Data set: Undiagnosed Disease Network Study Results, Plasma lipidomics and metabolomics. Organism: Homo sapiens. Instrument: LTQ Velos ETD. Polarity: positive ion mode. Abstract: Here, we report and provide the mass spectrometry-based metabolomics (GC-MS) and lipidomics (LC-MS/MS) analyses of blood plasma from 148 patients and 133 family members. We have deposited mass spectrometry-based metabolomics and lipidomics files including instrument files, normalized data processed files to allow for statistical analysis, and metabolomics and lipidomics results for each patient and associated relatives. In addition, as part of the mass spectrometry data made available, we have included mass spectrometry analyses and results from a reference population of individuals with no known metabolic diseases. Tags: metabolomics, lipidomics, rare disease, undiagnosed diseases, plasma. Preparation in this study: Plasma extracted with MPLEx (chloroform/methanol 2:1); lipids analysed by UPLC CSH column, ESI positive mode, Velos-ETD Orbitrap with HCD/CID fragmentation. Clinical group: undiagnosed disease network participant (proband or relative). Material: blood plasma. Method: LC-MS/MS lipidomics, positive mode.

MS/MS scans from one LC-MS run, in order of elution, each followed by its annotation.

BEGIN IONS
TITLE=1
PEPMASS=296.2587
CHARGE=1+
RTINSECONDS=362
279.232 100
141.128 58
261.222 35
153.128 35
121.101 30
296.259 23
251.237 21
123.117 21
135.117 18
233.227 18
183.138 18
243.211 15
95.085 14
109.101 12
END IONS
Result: Ion formula C18H34NO2+; adduct and structure open. Confidence 0.99.

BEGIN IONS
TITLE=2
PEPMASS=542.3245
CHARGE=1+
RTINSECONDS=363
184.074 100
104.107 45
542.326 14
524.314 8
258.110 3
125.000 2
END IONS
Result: Lipid: LPC 20:5 (C28H48NO7P, [M+H]+). The chain is known only by its carbons and double bonds.

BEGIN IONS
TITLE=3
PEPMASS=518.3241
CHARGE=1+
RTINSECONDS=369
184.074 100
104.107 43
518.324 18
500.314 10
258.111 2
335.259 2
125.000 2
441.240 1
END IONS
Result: Peaks explained: 500.314 C26H47NO6P+, 184.074 C5H15NO4P+, 104.107 C5H14NO+. Fragments are those of a lysophosphatidylcholine. Mass fits LPC 18:3, C26H48NO7P, as [M+H]+. Double-bond position and branching are not determined.

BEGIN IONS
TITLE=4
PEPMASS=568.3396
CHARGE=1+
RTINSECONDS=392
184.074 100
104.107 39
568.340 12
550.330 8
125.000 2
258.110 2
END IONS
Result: lysophosphatidylcholine; LPC 22:6; C30H50NO7P; [M+H]+. Double-bond position and branching are not determined.

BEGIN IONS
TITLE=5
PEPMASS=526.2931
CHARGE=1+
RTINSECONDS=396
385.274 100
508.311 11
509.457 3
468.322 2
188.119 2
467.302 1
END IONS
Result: Lipid: LPE 22:6 (C27H44NO7P, [M+H]+). The chain is known only by its carbons and double bonds.

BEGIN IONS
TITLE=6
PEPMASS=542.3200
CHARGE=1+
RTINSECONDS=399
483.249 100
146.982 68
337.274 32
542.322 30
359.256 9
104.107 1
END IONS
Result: Main product ions: 483.249 C23H41NaO7P+, 146.982 C2H5NaO4P+. C26H50NNaO7P+; most likely C26H50NO7P as [M+Na]+. No structure assigned. Class: Glycerophospholipids. Confidence 0.96.

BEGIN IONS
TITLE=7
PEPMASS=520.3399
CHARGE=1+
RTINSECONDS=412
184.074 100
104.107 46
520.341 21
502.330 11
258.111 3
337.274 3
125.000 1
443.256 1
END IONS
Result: LPC 18:2, C26H50NO7P, [M+H]+; lysophosphatidylcholine by its class-specific fragments. Double-bond position and branching are not determined.

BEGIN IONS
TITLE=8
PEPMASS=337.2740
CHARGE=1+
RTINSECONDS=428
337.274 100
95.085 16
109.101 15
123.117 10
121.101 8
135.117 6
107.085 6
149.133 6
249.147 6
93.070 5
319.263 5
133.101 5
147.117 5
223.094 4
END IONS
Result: Fragments: 123.117 C9H15+, 121.101 C9H13+, 109.101 C8H13+, 95.085 C7H11+. Ion formula C21H37O3+; adduct and structure open. Confidence 1.00.

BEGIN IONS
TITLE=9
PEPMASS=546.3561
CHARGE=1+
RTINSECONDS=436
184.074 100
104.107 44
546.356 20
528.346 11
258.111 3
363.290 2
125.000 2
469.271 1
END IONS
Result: Fragment formulas: 184.074 C5H15NO4P+, 104.107 C5H14NO+. LPC 20:3, C28H52NO7P, [M+H]+; lysophosphatidylcholine by its class-specific fragments. The chain is known only by its carbons and double bonds.

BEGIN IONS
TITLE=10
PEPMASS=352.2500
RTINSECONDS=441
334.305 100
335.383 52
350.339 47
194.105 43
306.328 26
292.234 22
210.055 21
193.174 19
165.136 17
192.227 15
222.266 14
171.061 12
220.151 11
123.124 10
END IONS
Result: Not annotated.

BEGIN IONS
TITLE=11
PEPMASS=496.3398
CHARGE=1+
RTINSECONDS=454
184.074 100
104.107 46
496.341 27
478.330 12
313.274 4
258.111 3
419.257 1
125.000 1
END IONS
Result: LPC 16:0, C24H50NO7P, [M+H]+; lysophosphatidylcholine by its class-specific fragments. Branching and the place of the chain on the backbone are not determined.

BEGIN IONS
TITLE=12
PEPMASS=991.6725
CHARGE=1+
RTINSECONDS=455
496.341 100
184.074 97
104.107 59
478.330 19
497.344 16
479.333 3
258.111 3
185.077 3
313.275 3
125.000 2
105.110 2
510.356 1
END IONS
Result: Ion formula C48H101N2O14P2+; adduct and structure open. Class: Glycerophospholipids. Confidence 0.98.
